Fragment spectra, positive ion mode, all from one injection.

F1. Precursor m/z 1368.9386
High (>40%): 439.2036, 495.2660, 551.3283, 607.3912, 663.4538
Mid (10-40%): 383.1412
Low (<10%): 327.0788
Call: No annotation. tR 11.8 min.

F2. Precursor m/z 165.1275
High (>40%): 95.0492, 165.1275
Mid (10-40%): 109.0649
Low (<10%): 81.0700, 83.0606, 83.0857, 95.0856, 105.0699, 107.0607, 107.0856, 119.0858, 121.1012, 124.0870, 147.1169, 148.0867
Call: The ion is C11H17O+. tR 11.9 min.
Fragment ions: m/z 95.0492 C6H7O+ loss of C5H10; m/z 105.0699 C8H9+ loss of C3H8O; m/z 107.0856 C8H11+ loss of C3H6O; m/z 109.0649 C7H9O+ loss of C4H8; m/z 147.1169 C11H15+ loss of H2O; m/z 165.1275 C11H17O+ precursor

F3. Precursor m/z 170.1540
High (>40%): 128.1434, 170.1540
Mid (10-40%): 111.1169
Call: Ion C10H20NO+, likely [M+H]+ of C10H19NO; structure open. tR 11.9 min.
Fragment ions: m/z 111.1169 C8H15+ loss of C2H5NO; m/z 128.1434 C8H18N+ loss of C2H2O; m/z 170.1540 C10H20NO+ precursor

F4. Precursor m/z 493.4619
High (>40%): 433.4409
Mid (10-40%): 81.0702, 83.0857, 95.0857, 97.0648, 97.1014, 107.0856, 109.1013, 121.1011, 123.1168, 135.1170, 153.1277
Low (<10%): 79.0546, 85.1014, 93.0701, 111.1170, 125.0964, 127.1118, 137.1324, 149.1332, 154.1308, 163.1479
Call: Tentative composition C32H61O3+. tR 11.9 min.
Fragment ions: m/z 79.0546 C6H7+; m/z 81.0702 C6H9+; m/z 83.0857 C6H11+; m/z 85.1014 C6H13+; m/z 93.0701 C7H9+; m/z 95.0857 C7H11+; m/z 97.0648 C6H9O+; m/z 97.1014 C7H13+; m/z 107.0856 C8H11+; m/z 109.1013 C8H13+; m/z 111.1170 C8H15+; m/z 123.1168 C9H15+; m/z 125.0964 C8H13O+; m/z 127.1118 C8H15O+; m/z 135.1170 C10H15+; m/z 137.1324 C10H17+; m/z 149.1332 C11H17+; m/z 153.1277 C10H17O+; m/z 163.1479 C12H19+; m/z 433.4409 C30H57O+ loss of C2H4O2

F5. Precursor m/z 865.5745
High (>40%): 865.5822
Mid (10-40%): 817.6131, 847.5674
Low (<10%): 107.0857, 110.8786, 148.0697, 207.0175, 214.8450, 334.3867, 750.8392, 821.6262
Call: No annotation. tR 12.1 min.

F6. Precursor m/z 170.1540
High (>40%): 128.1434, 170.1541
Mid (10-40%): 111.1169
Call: Ion C10H20NO+, likely [M+H]+ of C10H19NO; structure open. tR 12.1 min.
Fragment ions: m/z 111.1169 C8H15+ loss of C2H5NO; m/z 128.1434 C8H18N+ loss of C2H2O; m/z 170.1541 C10H20NO+ precursor

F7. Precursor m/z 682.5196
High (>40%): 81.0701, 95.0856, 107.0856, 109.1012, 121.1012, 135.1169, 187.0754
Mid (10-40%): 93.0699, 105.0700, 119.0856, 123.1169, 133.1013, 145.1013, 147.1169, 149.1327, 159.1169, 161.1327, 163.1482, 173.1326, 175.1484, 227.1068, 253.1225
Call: Ion C46H68NO3+, likely [M+NH4]+ of C46H64O3; structure open. tR 12.3 min.
Fragment ions: m/z 81.0701 C6H9+; m/z 93.0699 C7H9+; m/z 95.0856 C7H11+; m/z 105.0700 C8H9+; m/z 107.0856 C8H11+; m/z 109.1012 C8H13+; m/z 119.0856 C9H11+; m/z 123.1169 C9H15+; m/z 133.1013 C10H13+; m/z 135.1169 C10H15+; m/z 145.1013 C11H13+; m/z 147.1169 C11H15+; m/z 149.1327 C11H17+; m/z 159.1169 C12H15+; m/z 161.1327 C12H17+; m/z 163.1482 C12H19+; m/z 173.1326 C13H17+; m/z 175.1484 C13H19+; m/z 187.0754 C12H11O2+; m/z 227.1068 C15H15O2+; m/z 253.1225 C17H17O2+

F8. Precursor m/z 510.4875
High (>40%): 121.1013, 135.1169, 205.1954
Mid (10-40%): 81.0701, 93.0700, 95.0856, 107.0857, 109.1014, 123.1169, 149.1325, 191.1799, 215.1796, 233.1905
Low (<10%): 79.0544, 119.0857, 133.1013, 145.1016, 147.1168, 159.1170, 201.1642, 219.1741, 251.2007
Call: Precursor ion composition C32H64NO3+; no structure assigned. tR 12.3 min.
Fragment ions: m/z 79.0544 C6H7+; m/z 81.0701 C6H9+; m/z 93.0700 C7H9+; m/z 95.0856 C7H11+; m/z 107.0857 C8H11+; m/z 109.1014 C8H13+; m/z 119.0857 C9H11+; m/z 123.1169 C9H15+; m/z 133.1013 C10H13+; m/z 135.1169 C10H15+; m/z 145.1016 C11H13+; m/z 147.1168 C11H15+; m/z 149.1325 C11H17+; m/z 159.1170 C12H15+; m/z 191.1799 C14H23+; m/z 201.1642 C15H21+; m/z 205.1954 C15H25+; m/z 215.1796 C16H23+; m/z 219.1741 C15H23O+; m/z 233.1905 C16H25O+; m/z 251.2007 C16H27O2+

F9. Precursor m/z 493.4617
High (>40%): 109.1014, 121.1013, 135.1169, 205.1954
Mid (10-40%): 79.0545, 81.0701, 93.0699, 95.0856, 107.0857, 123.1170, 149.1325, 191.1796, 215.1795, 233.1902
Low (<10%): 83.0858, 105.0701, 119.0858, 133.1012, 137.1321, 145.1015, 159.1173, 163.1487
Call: Formula only (level 4): ion C32H61O3+; adduct uncertain. tR 12.3 min.
Fragment ions: m/z 79.0545 C6H7+; m/z 81.0701 C6H9+; m/z 83.0858 C6H11+; m/z 93.0699 C7H9+; m/z 95.0856 C7H11+; m/z 105.0701 C8H9+; m/z 107.0857 C8H11+; m/z 109.1014 C8H13+; m/z 119.0858 C9H11+; m/z 123.1170 C9H15+; m/z 133.1012 C10H13+; m/z 135.1169 C10H15+; m/z 137.1321 C10H17+; m/z 145.1015 C11H13+; m/z 149.1325 C11H17+; m/z 159.1173 C12H15+; m/z 163.1487 C12H19+; m/z 191.1796 C14H23+; m/z 205.1954 C15H25+; m/z 215.1795 C16H23+; m/z 233.1902 C16H25O+

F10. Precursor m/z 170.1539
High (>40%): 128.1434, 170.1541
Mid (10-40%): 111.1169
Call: Ion C10H20NO+, likely [M+H]+ of C10H19NO; structure open. tR 12.3 min.
Fragment ions: m/z 111.1169 C8H15+ loss of C2H5NO; m/z 128.1434 C8H18N+ loss of C2H2O; m/z 170.1541 C10H20NO+ precursor

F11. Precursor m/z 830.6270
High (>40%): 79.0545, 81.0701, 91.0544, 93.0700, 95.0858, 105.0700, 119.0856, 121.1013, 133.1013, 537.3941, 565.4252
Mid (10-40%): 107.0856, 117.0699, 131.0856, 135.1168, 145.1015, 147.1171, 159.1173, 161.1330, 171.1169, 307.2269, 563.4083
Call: Level 3: TG 50:11 | C53H80O6 | [M+NH4]+. Only the total of carbons and double bonds is known. tR 12.6 min.
Fragment ions: m/z 79.0545 C6H7+; m/z 81.0701 C6H9+; m/z 91.0544 C7H7+; m/z 93.0700 C7H9+; m/z 95.0858 C7H11+; m/z 105.0700 C8H9+; m/z 107.0856 C8H11+; m/z 117.0699 C9H9+; m/z 119.0856 C9H11+; m/z 131.0856 C10H11+; m/z 133.1013 C10H13+; m/z 135.1168 C10H15+; m/z 145.1015 C11H13+; m/z 147.1171 C11H15+; m/z 159.1173 C12H15+; m/z 161.1330 C12H17+; m/z 171.1169 C13H15+; m/z 307.2269 C19H31O3+; m/z 537.3941 C35H53O4+; m/z 563.4083 C37H55O4+; m/z 565.4252 C37H57O4+

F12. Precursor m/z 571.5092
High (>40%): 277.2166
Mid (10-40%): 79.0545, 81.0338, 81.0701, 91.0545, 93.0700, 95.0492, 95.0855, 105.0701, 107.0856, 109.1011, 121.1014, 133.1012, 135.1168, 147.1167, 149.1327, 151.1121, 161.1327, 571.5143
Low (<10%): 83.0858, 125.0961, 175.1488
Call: Level 4: C38H66O3 | [M+H]+. tR 12.7 min.
Fragment ions: m/z 79.0545 C6H7+; m/z 81.0338 C5H5O+; m/z 81.0701 C6H9+; m/z 83.0858 C6H11+; m/z 91.0545 C7H7+; m/z 93.0700 C7H9+; m/z 95.0492 C6H7O+; m/z 95.0855 C7H11+; m/z 105.0701 C8H9+; m/z 107.0856 C8H11+; m/z 109.1011 C8H13+; m/z 125.0961 C8H13O+; m/z 133.1012 C10H13+; m/z 135.1168 C10H15+; m/z 147.1167 C11H15+; m/z 149.1327 C11H17+; m/z 151.1121 C10H15O+; m/z 161.1327 C12H17+; m/z 175.1488 C13H19+; m/z 277.2166 C18H29O2+; m/z 571.5143 C38H67O3+ precursor

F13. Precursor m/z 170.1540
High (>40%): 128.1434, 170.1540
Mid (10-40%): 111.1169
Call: Ion C10H20NO+, likely [M+H]+ of C10H19NO; structure open. tR 12.7 min.
Fragment ions: m/z 111.1169 C8H15+ loss of C2H5NO; m/z 128.1434 C8H18N+ loss of C2H2O; m/z 170.1540 C10H20NO+ precursor

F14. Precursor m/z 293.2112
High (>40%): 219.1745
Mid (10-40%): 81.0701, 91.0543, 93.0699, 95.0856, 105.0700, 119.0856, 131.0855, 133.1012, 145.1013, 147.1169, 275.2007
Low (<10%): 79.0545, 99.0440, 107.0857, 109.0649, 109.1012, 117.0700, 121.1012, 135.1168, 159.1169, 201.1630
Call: The ion is C18H29O3+. tR 12.7 min.
Fragment ions: m/z 79.0545 C6H7+; m/z 81.0701 C6H9+; m/z 91.0543 C7H7+; m/z 93.0699 C7H9+; m/z 95.0856 C7H11+; m/z 99.0440 C5H7O2+; m/z 105.0700 C8H9+; m/z 107.0857 C8H11+; m/z 109.0649 C7H9O+; m/z 109.1012 C8H13+; m/z 117.0700 C9H9+; m/z 119.0856 C9H11+; m/z 131.0855 C10H11+; m/z 133.1012 C10H13+; m/z 135.1168 C10H15+; m/z 145.1013 C11H13+; m/z 147.1169 C11H15+; m/z 159.1169 C12H15+; m/z 201.1630 C15H21+ loss of C3H8O3; m/z 219.1745 C15H23O+ loss of C3H6O2; m/z 275.2007 C18H27O2+ loss of H2O

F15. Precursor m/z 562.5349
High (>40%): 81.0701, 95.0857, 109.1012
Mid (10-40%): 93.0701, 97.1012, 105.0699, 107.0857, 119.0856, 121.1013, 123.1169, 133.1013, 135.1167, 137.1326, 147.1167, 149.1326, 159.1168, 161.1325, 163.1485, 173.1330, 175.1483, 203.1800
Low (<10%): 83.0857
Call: The ion is C40H68N+. tR 12.7 min.
Fragment ions: m/z 81.0701 C6H9+; m/z 83.0857 C6H11+; m/z 93.0701 C7H9+; m/z 95.0857 C7H11+; m/z 97.1012 C7H13+; m/z 105.0699 C8H9+; m/z 107.0857 C8H11+; m/z 109.1012 C8H13+; m/z 119.0856 C9H11+; m/z 123.1169 C9H15+; m/z 133.1013 C10H13+; m/z 135.1167 C10H15+; m/z 137.1326 C10H17+; m/z 147.1167 C11H15+; m/z 149.1326 C11H17+; m/z 159.1168 C12H15+; m/z 161.1325 C12H17+; m/z 163.1485 C12H19+; m/z 173.1330 C13H17+; m/z 175.1483 C13H19+; m/z 203.1800 C15H23+

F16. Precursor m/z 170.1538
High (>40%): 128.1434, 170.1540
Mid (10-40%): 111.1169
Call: Ion C10H20NO+, likely [M+H]+ of C10H19NO; structure open. tR 12.8 min.
Fragment ions: m/z 111.1169 C8H15+ loss of C2H5NO; m/z 128.1434 C8H18N+ loss of C2H2O; m/z 170.1540 C10H20NO+ precursor

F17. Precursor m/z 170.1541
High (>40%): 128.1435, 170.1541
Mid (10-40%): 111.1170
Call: Ion C10H20NO+, likely [M+H]+ of C10H19NO; structure open. tR 12.9 min.
Fragment ions: m/z 111.1170 C8H15+ loss of C2H5NO; m/z 128.1435 C8H18N+ loss of C2H2O; m/z 170.1541 C10H20NO+ precursor
Structure candidates for C10H19NO [M+H]+, most likely first: N-oct-7-enylacetamide, C=CCCCCCCNC(C)=O: 30%; not listed: 70%

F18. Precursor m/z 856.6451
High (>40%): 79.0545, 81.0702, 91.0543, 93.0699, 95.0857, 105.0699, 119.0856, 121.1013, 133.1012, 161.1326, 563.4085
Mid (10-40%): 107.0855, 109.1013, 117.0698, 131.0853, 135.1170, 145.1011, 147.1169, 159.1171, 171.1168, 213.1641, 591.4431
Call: Lipid: TG 52:12 (C55H82O6, [M+NH4]+). tR 12.9 min.
Fragment ions: m/z 79.0545 C6H7+; m/z 81.0702 C6H9+; m/z 91.0543 C7H7+; m/z 93.0699 C7H9+; m/z 95.0857 C7H11+; m/z 105.0699 C8H9+; m/z 107.0855 C8H11+; m/z 109.1013 C8H13+; m/z 117.0698 C9H9+; m/z 119.0856 C9H11+; m/z 131.0853 C10H11+; m/z 133.1012 C10H13+; m/z 135.1170 C10H15+; m/z 145.1011 C11H13+; m/z 147.1169 C11H15+; m/z 159.1171 C12H15+; m/z 161.1326 C12H17+; m/z 171.1168 C13H15+; m/z 213.1641 C16H21+; m/z 563.4085 C37H55O4+; m/z 591.4431 C39H59O4+

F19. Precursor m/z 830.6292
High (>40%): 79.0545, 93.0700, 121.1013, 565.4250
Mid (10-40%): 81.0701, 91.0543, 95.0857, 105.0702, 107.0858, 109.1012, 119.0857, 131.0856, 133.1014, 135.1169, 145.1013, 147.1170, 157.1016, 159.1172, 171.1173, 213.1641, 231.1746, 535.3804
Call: Level 3: TG 50:11 | C53H80O6 | [M+NH4]+. tR 12.9 min.
Fragment ions: m/z 79.0545 C6H7+; m/z 81.0701 C6H9+; m/z 91.0543 C7H7+; m/z 93.0700 C7H9+; m/z 95.0857 C7H11+; m/z 105.0702 C8H9+; m/z 107.0858 C8H11+; m/z 109.1012 C8H13+; m/z 119.0857 C9H11+; m/z 131.0856 C10H11+; m/z 133.1014 C10H13+; m/z 135.1169 C10H15+; m/z 145.1013 C11H13+; m/z 147.1170 C11H15+; m/z 157.1016 C12H13+; m/z 159.1172 C12H15+; m/z 171.1173 C13H15+; m/z 213.1641 C16H21+; m/z 231.1746 C16H23O+; m/z 535.3804 C35H51O4+; m/z 565.4250 C37H57O4+

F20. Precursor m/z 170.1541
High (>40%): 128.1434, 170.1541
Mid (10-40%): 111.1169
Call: Ion C10H20NO+, likely [M+H]+ of C10H19NO; structure open. tR 13.0 min.
Fragment ions: m/z 111.1169 C8H15+ loss of C2H5NO; m/z 128.1434 C8H18N+ loss of C2H2O; m/z 170.1541 C10H20NO+ precursor

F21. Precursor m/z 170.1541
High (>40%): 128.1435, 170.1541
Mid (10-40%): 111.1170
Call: Ion C10H20NO+, likely [M+H]+ of C10H19NO; structure open. tR 13.1 min.
Fragment ions: m/z 111.1170 C8H15+ loss of C2H5NO; m/z 128.1435 C8H18N+ loss of C2H2O; m/z 170.1541 C10H20NO+ precursor
Structure candidates for C10H19NO [M+H]+, most likely first: N-oct-7-enylacetamide, C=CCCCCCCNC(C)=O: 30%; not listed: 70%

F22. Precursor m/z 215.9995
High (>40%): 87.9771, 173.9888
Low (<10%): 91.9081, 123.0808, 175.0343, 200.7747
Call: Unassigned. tR 13.1 min.

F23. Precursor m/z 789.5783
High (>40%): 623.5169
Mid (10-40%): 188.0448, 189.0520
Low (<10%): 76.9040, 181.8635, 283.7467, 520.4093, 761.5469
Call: Not annotated. tR 13.2 min.

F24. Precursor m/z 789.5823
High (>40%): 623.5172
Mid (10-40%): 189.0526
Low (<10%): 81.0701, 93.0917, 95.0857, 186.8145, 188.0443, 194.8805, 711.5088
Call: Unknown. tR 13.2 min.

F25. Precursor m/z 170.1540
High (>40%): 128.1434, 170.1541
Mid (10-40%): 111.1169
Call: Ion C10H20NO+, likely [M+H]+ of C10H19NO; structure open. tR 13.2 min.
Fragment ions: m/z 111.1169 C8H15+ loss of C2H5NO; m/z 128.1434 C8H18N+ loss of C2H2O; m/z 170.1541 C10H20NO+ precursor

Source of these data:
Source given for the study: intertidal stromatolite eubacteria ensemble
Acquired on: Q Exactive
Preparation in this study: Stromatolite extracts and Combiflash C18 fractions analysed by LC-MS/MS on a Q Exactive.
Setting: intertidal pool
Title: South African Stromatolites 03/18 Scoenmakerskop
